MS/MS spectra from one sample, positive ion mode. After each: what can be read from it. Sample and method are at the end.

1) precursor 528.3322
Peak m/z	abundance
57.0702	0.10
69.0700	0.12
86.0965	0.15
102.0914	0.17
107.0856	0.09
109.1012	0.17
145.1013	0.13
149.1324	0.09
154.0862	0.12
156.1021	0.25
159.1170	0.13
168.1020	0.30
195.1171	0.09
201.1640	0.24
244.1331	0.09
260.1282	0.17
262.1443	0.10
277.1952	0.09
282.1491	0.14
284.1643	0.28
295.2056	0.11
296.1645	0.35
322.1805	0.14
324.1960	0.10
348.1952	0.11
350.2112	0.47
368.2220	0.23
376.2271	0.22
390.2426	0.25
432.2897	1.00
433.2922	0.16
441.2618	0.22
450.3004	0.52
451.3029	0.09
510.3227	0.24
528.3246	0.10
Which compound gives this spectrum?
Ion formula C31H46NO6+; adduct and structure open. Retention 381 s.
Peak formulas, by exact mass: m/z 510.3227 C31H44NO5+ loss of H2O | m/z 450.3004 C29H40NO3+ loss of C2H6O3 | m/z 432.2897 C29H38NO2+ loss of C2H8O4 | m/z 368.2220 C23H30NO3+ | m/z 350.2112 C23H28NO2+ | m/z 324.1960 C21H26NO2+ | m/z 322.1805 C21H24NO2+ | m/z 296.1645 C19H22NO2+ | m/z 295.2056 C21H27O+ | m/z 284.1643 C18H22NO2+ | m/z 282.1491 C18H20NO2+ | m/z 277.1952 C21H25+ | m/z 262.1443 C15H20NO3+ | m/z 260.1282 C15H18NO3+ | m/z 244.1331 C15H18NO2+ | m/z 201.1640 C15H21+ | m/z 195.1171 C15H15+ | m/z 168.1020 C9H14NO2+ | m/z 159.1170 C12H15+ | m/z 156.1021 C8H14NO2+ | m/z 154.0862 C8H12NO2+ | m/z 149.1324 C11H17+ | m/z 145.1013 C11H13+ | m/z 109.1012 C8H13+ | m/z 107.0856 C8H11+ | m/z 102.0914 C5H12NO+ | m/z 86.0965 C5H12N+ | m/z 69.0700 C5H9+ | m/z 57.0702 C4H9+

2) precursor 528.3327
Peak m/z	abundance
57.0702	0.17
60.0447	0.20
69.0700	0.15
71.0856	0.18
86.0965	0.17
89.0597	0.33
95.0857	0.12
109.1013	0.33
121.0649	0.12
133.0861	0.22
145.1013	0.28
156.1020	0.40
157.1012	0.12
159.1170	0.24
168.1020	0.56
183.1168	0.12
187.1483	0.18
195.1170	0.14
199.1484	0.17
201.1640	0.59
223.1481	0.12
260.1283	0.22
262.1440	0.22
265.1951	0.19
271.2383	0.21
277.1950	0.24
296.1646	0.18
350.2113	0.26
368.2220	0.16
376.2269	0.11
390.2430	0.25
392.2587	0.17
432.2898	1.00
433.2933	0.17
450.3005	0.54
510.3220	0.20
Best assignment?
Ion formula C31H46NO6+; adduct and structure open. Retention 424 s.
Peak formulas, by exact mass: m/z 510.3220 C31H44NO5+ loss of H2O | m/z 450.3005 C29H40NO3+ loss of C2H6O3 | m/z 432.2898 C29H38NO2+ loss of C2H8O4 | m/z 392.2587 C26H34NO2+ | m/z 368.2220 C23H30NO3+ | m/z 350.2113 C23H28NO2+ | m/z 296.1646 C19H22NO2+ | m/z 277.1950 C21H25+ | m/z 265.1951 C20H25+ | m/z 262.1440 C15H20NO3+ | m/z 260.1283 C15H18NO3+ | m/z 223.1481 C17H19+ | m/z 201.1640 C15H21+ | m/z 199.1484 C15H19+ | m/z 195.1170 C15H15+ | m/z 187.1483 C14H19+ | m/z 183.1168 C14H15+ | m/z 168.1020 C9H14NO2+ | m/z 159.1170 C12H15+ | m/z 157.1012 C12H13+ | m/z 156.1020 C8H14NO2+ | m/z 145.1013 C11H13+ | m/z 121.0649 C8H9O+ | m/z 109.1013 C8H13+ | m/z 95.0857 C7H11+ | m/z 86.0965 C5H12N+ | m/z 71.0856 C5H11+ | m/z 69.0700 C5H9+ | m/z 60.0447 C2H6NO+ | m/z 57.0702 C4H9+

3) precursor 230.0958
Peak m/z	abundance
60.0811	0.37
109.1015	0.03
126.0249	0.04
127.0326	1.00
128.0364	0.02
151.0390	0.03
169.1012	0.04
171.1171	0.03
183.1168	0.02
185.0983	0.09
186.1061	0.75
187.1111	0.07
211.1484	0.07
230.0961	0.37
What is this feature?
Putatively Ergothioneine (C9H16N3O2S, [M]+): C[N+](C)(C)C(Cc1c[nH]c(=S)[nH]1)C(=O)O. Retention 358 s.
Peak formulas, by exact mass: m/z 230.0961 C9H16N3O2S+ (precursor) | m/z 186.1061 C8H16N3S+ loss of CO2 | m/z 127.0326 C5H7N2S+ | m/z 60.0811 C3H10N+ protonated trimethylamine

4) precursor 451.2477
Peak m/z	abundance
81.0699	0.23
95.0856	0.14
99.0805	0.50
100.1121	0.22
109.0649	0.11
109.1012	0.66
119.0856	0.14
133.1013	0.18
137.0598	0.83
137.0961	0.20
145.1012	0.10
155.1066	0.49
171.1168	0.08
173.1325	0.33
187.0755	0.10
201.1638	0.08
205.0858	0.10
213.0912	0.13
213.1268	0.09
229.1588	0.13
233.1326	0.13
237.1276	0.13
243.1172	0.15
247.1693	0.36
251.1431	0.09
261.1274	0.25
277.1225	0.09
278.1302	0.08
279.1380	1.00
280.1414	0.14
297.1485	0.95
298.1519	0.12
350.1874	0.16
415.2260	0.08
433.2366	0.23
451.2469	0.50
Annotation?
Ion formula C28H35O5+; adduct and structure open. Retention 318 s.
Peak formulas, by exact mass: m/z 451.2469 C28H35O5+ (precursor) | m/z 433.2366 C28H33O4+ loss of H2O | m/z 415.2260 C28H31O3+ loss of 2 H2O | m/z 350.1874 C23H26O3+• | m/z 297.1485 C19H21O3+ | m/z 279.1380 C19H19O2+ | m/z 277.1225 C19H17O2+ | m/z 261.1274 C19H17O+ | m/z 251.1431 C18H19O+ | m/z 247.1693 C16H23O2+ | m/z 243.1172 C19H15+ | m/z 237.1276 C17H17O+ | m/z 233.1326 C18H17+ | m/z 229.1588 C16H21O+ | m/z 213.1268 C15H17O+ | m/z 213.0912 C14H13O2+ | m/z 205.0858 C12H13O3+ | m/z 201.1638 C15H21+ | m/z 187.0755 C12H11O2+ | m/z 173.1325 C13H17+ | m/z 171.1168 C13H15+ | m/z 155.1066 C9H15O2+ | m/z 145.1012 C11H13+ | m/z 137.0961 C9H13O+ | m/z 137.0598 C8H9O2+ | m/z 133.1013 C10H13+ | m/z 119.0856 C9H11+ | m/z 109.1012 C8H13+ | m/z 109.0649 C7H9O+ | m/z 99.0805 C6H11O+ | m/z 95.0856 C7H11+ | m/z 81.0699 C6H9+

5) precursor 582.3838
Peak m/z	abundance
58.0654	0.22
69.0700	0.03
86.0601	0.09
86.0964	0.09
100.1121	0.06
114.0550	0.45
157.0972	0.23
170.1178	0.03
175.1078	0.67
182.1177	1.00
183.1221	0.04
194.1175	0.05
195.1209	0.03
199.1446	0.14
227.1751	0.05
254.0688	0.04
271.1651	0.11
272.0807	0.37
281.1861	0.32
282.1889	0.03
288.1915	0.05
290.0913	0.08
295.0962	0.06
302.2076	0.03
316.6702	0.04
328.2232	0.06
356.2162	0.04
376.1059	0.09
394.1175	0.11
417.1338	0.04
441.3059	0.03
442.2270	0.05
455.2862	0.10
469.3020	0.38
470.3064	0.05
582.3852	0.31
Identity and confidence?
Ion C29H52N5O7+, likely [M+H]+ of C29H51N5O7; structure open. Retention 337 s.
Peak formulas, by exact mass: m/z 582.3852 C29H52N5O7+ (precursor) | m/z 469.3020 C23H41N4O6+ | m/z 455.2862 C22H39N4O6+ | m/z 328.2232 C16H30N3O4+ | m/z 295.0962 C18H15O4+ | m/z 288.1915 C13H26N3O4+ | m/z 281.1861 C15H25N2O3+ | m/z 271.1651 C13H23N2O4+ | m/z 227.1751 C12H23N2O2+ | m/z 199.1446 C10H19N2O2+ | m/z 194.1175 C11H16NO2+ | m/z 182.1177 C10H16NO2+ | m/z 175.1078 C7H15N2O3+ | m/z 157.0972 C7H13N2O2+ | m/z 114.0550 C5H8NO2+ | m/z 100.1121 C6H14N+ | m/z 86.0964 C5H12N+ | m/z 86.0601 C4H8NO+ | m/z 58.0654 C3H8N+

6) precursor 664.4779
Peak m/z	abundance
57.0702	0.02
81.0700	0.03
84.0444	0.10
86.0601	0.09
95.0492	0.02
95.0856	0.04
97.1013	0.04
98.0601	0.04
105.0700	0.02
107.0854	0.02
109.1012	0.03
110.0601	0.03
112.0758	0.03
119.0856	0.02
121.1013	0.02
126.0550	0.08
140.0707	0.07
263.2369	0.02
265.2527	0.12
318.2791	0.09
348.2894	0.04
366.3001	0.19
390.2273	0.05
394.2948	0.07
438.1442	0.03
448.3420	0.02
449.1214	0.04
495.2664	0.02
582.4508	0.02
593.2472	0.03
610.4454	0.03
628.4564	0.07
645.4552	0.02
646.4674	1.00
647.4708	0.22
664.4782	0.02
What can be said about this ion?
Ion C38H66NO8+, likely [M+H]+ of C38H65NO8; structure open. Retention 503 s.
Peak formulas, by exact mass: m/z 664.4782 C38H66NO8+ (precursor) | m/z 646.4674 C38H64NO7+ loss of H2O | m/z 628.4564 C38H62NO6+ loss of 2 H2O | m/z 394.2948 C23H40NO4+ | m/z 390.2273 C22H32NO5+ | m/z 366.3001 C22H40NO3+ | m/z 318.2791 C21H36NO+ | m/z 265.2527 C18H33O+ | m/z 140.0707 C7H10NO2+ | m/z 126.0550 C6H8NO2+ | m/z 95.0856 C7H11+ | m/z 86.0601 C4H8NO+ | m/z 84.0444 C4H6NO+

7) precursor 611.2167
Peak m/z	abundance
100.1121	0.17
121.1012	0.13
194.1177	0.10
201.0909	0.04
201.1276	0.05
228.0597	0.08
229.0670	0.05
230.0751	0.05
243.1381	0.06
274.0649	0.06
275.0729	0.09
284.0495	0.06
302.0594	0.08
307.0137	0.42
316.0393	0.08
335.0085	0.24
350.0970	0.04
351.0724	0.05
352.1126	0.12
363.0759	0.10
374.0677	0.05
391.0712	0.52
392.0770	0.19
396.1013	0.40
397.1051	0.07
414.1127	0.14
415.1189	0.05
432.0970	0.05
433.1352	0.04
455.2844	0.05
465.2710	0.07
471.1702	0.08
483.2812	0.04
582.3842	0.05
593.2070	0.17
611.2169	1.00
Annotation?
Ion C33H34F3N2O4S+; neutral C33H33F3N2O4S, RDBE 17; structure open. Retention 319 s.
Peak formulas, by exact mass: m/z 611.2169 C33H34F3N2O4S+ (precursor) | m/z 593.2070 C33H32F3N2O3S+ loss of H2O | m/z 465.2710 C32H34FN2+ | m/z 433.1352 C25H19F2N2O3+ | m/z 432.0970 C26H15F3O3+• | m/z 396.1013 C20H19F3O3S+• | m/z 374.0677 C16H15F3NO4S+ | m/z 363.0759 C21H13F2N2S+ | m/z 352.1126 C24H15FNO+ | m/z 350.0970 C24H13FNO+ | m/z 201.1276 C14H17O+ | m/z 201.0909 C13H13O2+ | m/z 194.1177 C11H16NO2+ | m/z 121.1012 C9H13+ | m/z 100.1121 C6H14N+

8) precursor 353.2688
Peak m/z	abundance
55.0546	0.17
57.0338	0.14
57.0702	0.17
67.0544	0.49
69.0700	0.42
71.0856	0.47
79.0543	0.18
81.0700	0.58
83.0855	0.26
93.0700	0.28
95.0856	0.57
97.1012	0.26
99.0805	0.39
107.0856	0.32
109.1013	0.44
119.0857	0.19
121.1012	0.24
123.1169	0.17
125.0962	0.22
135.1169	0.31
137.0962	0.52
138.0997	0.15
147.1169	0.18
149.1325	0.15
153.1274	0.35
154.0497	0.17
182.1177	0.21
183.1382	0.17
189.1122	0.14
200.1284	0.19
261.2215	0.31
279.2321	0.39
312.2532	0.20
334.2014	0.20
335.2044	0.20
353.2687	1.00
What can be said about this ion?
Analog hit: MG 18:1 | [M+H-H2O]+ | delta +13.9793 | +O -H2. (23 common, 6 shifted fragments) Ion formula C21H37O4+. The formula is firmer than the structure. Retention 395 s.
Peak formulas, by exact mass: m/z 353.2687 C21H37O4+ (precursor) | m/z 279.2321 C18H31O2+ loss of C3H6O2 | m/z 261.2215 C18H29O+ loss of C3H8O3 | m/z 153.1274 C10H17O+ | m/z 149.1325 C11H17+ | m/z 137.0962 C9H13O+ | m/z 135.1169 C10H15+ | m/z 125.0962 C8H13O+ | m/z 123.1169 C9H15+ | m/z 121.1012 C9H13+ | m/z 109.1013 C8H13+ | m/z 107.0856 C8H11+ | m/z 99.0805 C6H11O+ | m/z 97.1012 C7H13+ | m/z 95.0856 C7H11+ | m/z 93.0700 C7H9+ | m/z 83.0855 C6H11+ | m/z 81.0700 C6H9+ | m/z 79.0543 C6H7+ | m/z 71.0856 C5H11+ | m/z 69.0700 C5H9+ | m/z 67.0544 C5H7+ | m/z 57.0702 C4H9+ | m/z 57.0338 C3H5O+ | m/z 55.0546 C4H7+

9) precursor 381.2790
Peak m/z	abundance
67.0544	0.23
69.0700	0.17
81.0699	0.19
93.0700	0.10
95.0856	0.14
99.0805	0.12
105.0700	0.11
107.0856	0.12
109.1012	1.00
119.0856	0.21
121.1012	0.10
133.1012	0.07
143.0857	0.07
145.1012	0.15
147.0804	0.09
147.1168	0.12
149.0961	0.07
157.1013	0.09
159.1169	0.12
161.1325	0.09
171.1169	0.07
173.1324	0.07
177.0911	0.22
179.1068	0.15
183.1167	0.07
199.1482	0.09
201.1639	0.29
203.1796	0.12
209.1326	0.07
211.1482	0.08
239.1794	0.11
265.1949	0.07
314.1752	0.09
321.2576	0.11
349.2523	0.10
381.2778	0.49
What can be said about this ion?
Ion C26H37O2+, likely [M+H-2H2O]+ of C26H40O4; structure open. Class: Prenol lipids. Retention 445 s.
Peak formulas, by exact mass: m/z 381.2778 C26H37O2+ (precursor) | m/z 349.2523 C25H33O+ loss of CH4O | m/z 321.2576 C24H33+ loss of C2H4O2 | m/z 265.1949 C20H25+ | m/z 239.1794 C18H23+ | m/z 211.1482 C16H19+ | m/z 209.1326 C16H17+ | m/z 203.1796 C15H23+ | m/z 201.1639 C15H21+ | m/z 199.1482 C15H19+ | m/z 183.1167 C14H15+ | m/z 179.1068 C11H15O2+ | m/z 177.0911 C11H13O2+ | m/z 173.1324 C13H17+ | m/z 171.1169 C13H15+ | m/z 161.1325 C12H17+ | m/z 159.1169 C12H15+ | m/z 157.1013 C12H13+ | m/z 149.0961 C10H13O+ | m/z 147.1168 C11H15+ | m/z 147.0804 C10H11O+ | m/z 145.1012 C11H13+ | m/z 143.0857 C11H11+ | m/z 133.1012 C10H13+ | m/z 121.1012 C9H13+ | m/z 119.0856 C9H11+ | m/z 109.1012 C8H13+ | m/z 107.0856 C8H11+ | m/z 105.0700 C8H9+ | m/z 99.0805 C6H11O+ | m/z 95.0856 C7H11+ | m/z 93.0700 C7H9+ | m/z 81.0699 C6H9+ | m/z 69.0700 C5H9+ | m/z 67.0544 C5H7+
Chance of each structure for C26H40O4 [M+H-2H2O]+: 11% COC1CC2C(C)(CCC23OC(C=C(C)C)CC3C)CC2C3C1=COC3CC2(C)O | 89% none of these

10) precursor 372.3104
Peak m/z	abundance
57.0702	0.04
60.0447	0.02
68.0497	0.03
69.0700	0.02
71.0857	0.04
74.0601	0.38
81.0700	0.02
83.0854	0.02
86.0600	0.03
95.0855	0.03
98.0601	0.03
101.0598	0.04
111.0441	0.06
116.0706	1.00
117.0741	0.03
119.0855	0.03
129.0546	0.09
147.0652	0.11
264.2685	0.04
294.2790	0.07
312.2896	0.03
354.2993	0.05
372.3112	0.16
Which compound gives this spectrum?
Ion formula C21H42NO4+; adduct and structure open. Retention 406 s.
Peak formulas, by exact mass: m/z 372.3112 C21H42NO4+ (precursor) | m/z 354.2993 C21H40NO3+ loss of H2O | m/z 294.2790 C19H36NO+ loss of C2H6O3 | m/z 264.2685 C18H34N+ | m/z 147.0652 C6H11O4+ | m/z 129.0546 C6H9O3+ | m/z 116.0706 C5H10NO2+ | m/z 111.0441 C6H7O2+ | m/z 101.0598 C5H9O2+ | m/z 74.0601 C3H8NO+

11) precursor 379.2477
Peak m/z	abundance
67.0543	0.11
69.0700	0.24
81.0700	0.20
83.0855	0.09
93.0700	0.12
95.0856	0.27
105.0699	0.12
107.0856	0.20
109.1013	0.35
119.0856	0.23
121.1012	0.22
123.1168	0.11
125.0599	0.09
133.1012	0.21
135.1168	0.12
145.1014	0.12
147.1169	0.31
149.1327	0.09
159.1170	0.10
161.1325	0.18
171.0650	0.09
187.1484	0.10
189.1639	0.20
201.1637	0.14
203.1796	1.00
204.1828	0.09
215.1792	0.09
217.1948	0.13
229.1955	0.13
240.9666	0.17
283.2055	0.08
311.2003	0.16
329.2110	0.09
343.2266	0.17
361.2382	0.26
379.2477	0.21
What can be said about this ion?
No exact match. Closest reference: 3-HYDROXY-4-(SUCCIN-2-YL)-CARYOLANE delta-LACTONE, CC12CCC3C(CC3(C)C)C3(C1)OC(=O)CC(C(=O)O)C3CC2 ([M+H]+ 321.2060), shifted by +58.0419 (+C3H6O). (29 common, 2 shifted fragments) Ion C22H35O5+, neutral C22H34O5. The scaffold is a hypothesis. Retention 424 s.
Peak formulas, by exact mass: m/z 379.2477 C22H35O5+ (precursor) | m/z 361.2382 C22H33O4+ loss of H2O | m/z 343.2266 C22H31O3+ loss of 2 H2O | m/z 229.1955 C17H25+ | m/z 215.1792 C16H23+ | m/z 203.1796 C15H23+ | m/z 201.1637 C15H21+ | m/z 161.1325 C12H17+ | m/z 159.1170 C12H15+ | m/z 147.1169 C11H15+ | m/z 145.1014 C11H13+ | m/z 135.1168 C10H15+ | m/z 133.1012 C10H13+ | m/z 123.1168 C9H15+ | m/z 121.1012 C9H13+ | m/z 119.0856 C9H11+ | m/z 109.1013 C8H13+ | m/z 107.0856 C8H11+ | m/z 105.0699 C8H9+ | m/z 95.0856 C7H11+ | m/z 93.0700 C7H9+ | m/z 83.0855 C6H11+ | m/z 81.0700 C6H9+ | m/z 69.0700 C5H9+ | m/z 67.0543 C5H7+

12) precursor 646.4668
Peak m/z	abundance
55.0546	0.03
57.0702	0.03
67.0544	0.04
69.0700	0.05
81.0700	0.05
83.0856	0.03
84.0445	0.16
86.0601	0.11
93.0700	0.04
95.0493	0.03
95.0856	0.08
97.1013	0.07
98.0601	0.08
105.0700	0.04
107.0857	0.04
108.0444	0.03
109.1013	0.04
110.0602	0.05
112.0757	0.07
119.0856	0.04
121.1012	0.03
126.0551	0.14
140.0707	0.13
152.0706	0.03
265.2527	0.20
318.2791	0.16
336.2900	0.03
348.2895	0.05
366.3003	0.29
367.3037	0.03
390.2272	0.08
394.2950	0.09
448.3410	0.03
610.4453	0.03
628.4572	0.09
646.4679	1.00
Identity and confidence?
Ion formula probably C38H64NO7+. May be an in-source fragment of scan 6. Retention 504 s.
Peak formulas, by exact mass: m/z 646.4679 C38H64NO7+ (precursor) | m/z 628.4572 C38H62NO6+ loss of H2O | m/z 610.4453 C38H60NO5+ loss of 2 H2O | m/z 448.3410 C27H46NO4+ | m/z 394.2950 C23H40NO4+ | m/z 390.2272 C22H32NO5+ | m/z 366.3003 C22H40NO3+ | m/z 348.2895 C22H38NO2+ | m/z 336.2900 C21H38NO2+ | m/z 318.2791 C21H36NO+ | m/z 265.2527 C18H33O+ | m/z 152.0706 C8H10NO2+ | m/z 140.0707 C7H10NO2+ | m/z 126.0551 C6H8NO2+ | m/z 121.1012 C9H13+ | m/z 119.0856 C9H11+ | m/z 112.0757 C6H10NO+ | m/z 110.0602 C6H8NO+ | m/z 109.1013 C8H13+ | m/z 108.0444 C6H6NO+ | m/z 107.0857 C8H11+ | m/z 105.0700 C8H9+ | m/z 98.0601 C5H8NO+ | m/z 97.1013 C7H13+ | m/z 95.0856 C7H11+ | m/z 95.0493 C6H7O+ | m/z 93.0700 C7H9+ | m/z 86.0601 C4H8NO+ | m/z 84.0445 C4H6NO+ | m/z 83.0856 C6H11+ | m/z 81.0700 C6H9+ | m/z 69.0700 C5H9+ | m/z 67.0544 C5H7+ | m/z 57.0702 C4H9+ | m/z 55.0546 C4H7+

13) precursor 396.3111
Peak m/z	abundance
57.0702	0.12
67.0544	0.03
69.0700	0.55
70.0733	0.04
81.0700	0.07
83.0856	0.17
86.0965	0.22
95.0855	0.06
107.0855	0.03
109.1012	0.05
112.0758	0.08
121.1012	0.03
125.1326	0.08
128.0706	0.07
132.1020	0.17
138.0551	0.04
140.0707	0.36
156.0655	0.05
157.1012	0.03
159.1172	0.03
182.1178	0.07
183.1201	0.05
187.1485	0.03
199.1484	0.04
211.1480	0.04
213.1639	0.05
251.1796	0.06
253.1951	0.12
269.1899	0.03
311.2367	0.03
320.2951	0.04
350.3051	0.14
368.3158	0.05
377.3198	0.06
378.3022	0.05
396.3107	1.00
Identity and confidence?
Ion formula C23H42NO4+; adduct and structure open. Retention 507 s.
Peak formulas, by exact mass: m/z 396.3107 C23H42NO4+ (precursor) | m/z 368.3158 C22H42NO3+ loss of CO | m/z 350.3051 C22H40NO2+ loss of CH2O2 | m/z 320.2951 C21H38NO+ loss of C2H4O3 | m/z 311.2367 C22H31O+ loss of CH11NO3 | m/z 213.1639 C16H21+ | m/z 211.1480 C16H19+ | m/z 199.1484 C15H19+ | m/z 187.1485 C14H19+ | m/z 182.1178 C10H16NO2+ | m/z 159.1172 C12H15+ | m/z 157.1012 C12H13+ | m/z 156.0655 C7H10NO3+ | m/z 140.0707 C7H10NO2+ | m/z 138.0551 C7H8NO2+ | m/z 132.1020 C6H14NO2+ | m/z 128.0706 C6H10NO2+ | m/z 125.1326 C9H17+ | m/z 121.1012 C9H13+ | m/z 112.0758 C6H10NO+ | m/z 109.1012 C8H13+ | m/z 107.0855 C8H11+ | m/z 95.0855 C7H11+ | m/z 86.0965 C5H12N+ | m/z 83.0856 C6H11+ | m/z 81.0700 C6H9+ | m/z 69.0700 C5H9+ | m/z 67.0544 C5H7+ | m/z 57.0702 C4H9+

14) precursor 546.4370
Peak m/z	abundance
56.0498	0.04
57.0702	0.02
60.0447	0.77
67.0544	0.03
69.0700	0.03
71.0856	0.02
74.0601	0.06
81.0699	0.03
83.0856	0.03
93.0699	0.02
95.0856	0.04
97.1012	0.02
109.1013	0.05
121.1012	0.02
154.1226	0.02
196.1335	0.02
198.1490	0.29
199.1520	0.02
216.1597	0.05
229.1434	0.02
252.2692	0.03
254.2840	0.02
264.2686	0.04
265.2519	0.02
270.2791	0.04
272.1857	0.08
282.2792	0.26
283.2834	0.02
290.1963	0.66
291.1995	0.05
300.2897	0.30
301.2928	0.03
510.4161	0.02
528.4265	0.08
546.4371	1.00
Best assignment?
Ion C30H60NO7+, likely [M+H]+ of C30H59NO7; structure open. Retention 383 s.
Peak formulas, by exact mass: m/z 546.4371 C30H60NO7+ (precursor) | m/z 528.4265 C30H58NO6+ loss of H2O | m/z 300.2897 C18H38NO2+ | m/z 290.1963 C14H28NO5+ | m/z 282.2792 C18H36NO+ | m/z 272.1857 C14H26NO4+ | m/z 270.2791 C17H36NO+ | m/z 264.2686 C18H34N+ | m/z 216.1597 C11H22NO3+ | m/z 198.1490 C11H20NO2+ | m/z 109.1013 C8H13+ | m/z 95.0856 C7H11+ | m/z 81.0699 C6H9+ | m/z 74.0601 C3H8NO+ | m/z 69.0700 C5H9+ | m/z 60.0447 C2H6NO+ | m/z 56.0498 C3H6N+

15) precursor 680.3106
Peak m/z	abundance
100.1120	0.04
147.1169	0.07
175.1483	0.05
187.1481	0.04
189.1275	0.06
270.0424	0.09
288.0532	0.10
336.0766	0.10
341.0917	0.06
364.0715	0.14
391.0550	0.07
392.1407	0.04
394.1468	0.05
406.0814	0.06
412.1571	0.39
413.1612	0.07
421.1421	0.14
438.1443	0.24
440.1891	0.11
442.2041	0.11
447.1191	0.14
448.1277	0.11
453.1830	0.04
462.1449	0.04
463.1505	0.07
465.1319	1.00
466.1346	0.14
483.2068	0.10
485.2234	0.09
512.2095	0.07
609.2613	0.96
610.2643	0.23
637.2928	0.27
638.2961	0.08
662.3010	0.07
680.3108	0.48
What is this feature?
Unknown. Retention 537 s.

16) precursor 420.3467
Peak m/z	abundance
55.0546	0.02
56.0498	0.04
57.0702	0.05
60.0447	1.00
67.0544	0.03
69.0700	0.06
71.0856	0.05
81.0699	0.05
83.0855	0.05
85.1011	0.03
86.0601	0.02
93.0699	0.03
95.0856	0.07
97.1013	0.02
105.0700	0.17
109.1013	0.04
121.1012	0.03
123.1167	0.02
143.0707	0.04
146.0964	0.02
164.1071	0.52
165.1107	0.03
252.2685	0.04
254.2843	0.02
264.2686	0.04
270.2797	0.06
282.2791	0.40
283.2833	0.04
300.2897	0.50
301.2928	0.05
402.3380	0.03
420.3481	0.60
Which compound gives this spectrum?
Ion formula probably C26H46NO3+. Retention 431 s.
Peak formulas, by exact mass: m/z 420.3481 C26H46NO3+ (precursor) | m/z 300.2897 C18H38NO2+ | m/z 282.2791 C18H36NO+ | m/z 270.2797 C17H36NO+ | m/z 252.2685 C17H34N+ | m/z 164.1071 C10H14NO+ | m/z 109.1013 C8H13+ | m/z 105.0700 C8H9+ | m/z 95.0856 C7H11+ | m/z 83.0855 C6H11+ | m/z 81.0699 C6H9+ | m/z 71.0856 C5H11+ | m/z 69.0700 C5H9+ | m/z 60.0447 C2H6NO+ | m/z 57.0702 C4H9+

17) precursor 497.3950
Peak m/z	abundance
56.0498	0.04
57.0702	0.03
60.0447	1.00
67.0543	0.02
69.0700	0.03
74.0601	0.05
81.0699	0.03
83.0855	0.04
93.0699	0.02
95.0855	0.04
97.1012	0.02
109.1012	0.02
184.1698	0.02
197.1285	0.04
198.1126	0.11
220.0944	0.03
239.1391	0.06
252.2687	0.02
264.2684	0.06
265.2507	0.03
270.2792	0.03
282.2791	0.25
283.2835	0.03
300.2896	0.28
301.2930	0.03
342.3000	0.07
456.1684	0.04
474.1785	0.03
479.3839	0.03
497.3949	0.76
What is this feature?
Ion C28H53N2O5+; neutral C28H52N2O5, RDBE 4; structure open. Retention 440 s.
Peak formulas, by exact mass: m/z 497.3949 C28H53N2O5+ (precursor) | m/z 342.3000 C20H40NO3+ | m/z 300.2896 C18H38NO2+ | m/z 282.2791 C18H36NO+ | m/z 264.2684 C18H34N+ | m/z 239.1391 C12H19N2O3+ | m/z 198.1126 C10H16NO3+ | m/z 95.0855 C7H11+ | m/z 74.0601 C3H8NO+ | m/z 60.0447 C2H6NO+

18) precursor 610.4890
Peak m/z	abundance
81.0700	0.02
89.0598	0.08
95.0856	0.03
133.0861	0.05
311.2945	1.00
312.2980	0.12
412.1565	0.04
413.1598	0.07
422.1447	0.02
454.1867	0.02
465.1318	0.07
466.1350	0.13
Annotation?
Ion C32H68NO9+, likely [M+NH4]+ of C32H64O9; structure open. Retention 540 s.
Peak formulas, by exact mass: m/z 311.2945 C20H39O2+
Chance of each structure for C32H64O9 [M+NH4]+: 49% CCCCCCCCCCCCCCCCCC(=O)OCCOCCOCCOCCOCCOCCOCCO | 51% none of these

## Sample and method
Species: Alternaria
Instrument: Q Exactive
Preparation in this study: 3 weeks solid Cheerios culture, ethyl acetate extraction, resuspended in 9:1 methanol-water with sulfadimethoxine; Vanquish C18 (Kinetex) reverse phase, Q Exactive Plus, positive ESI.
Time: 3 weeks
Material: fungal culture extract
Method: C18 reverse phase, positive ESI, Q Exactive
Extract: ethyl acetate
Data set: Chemical and Genetic Fungal Diversity
MassIVE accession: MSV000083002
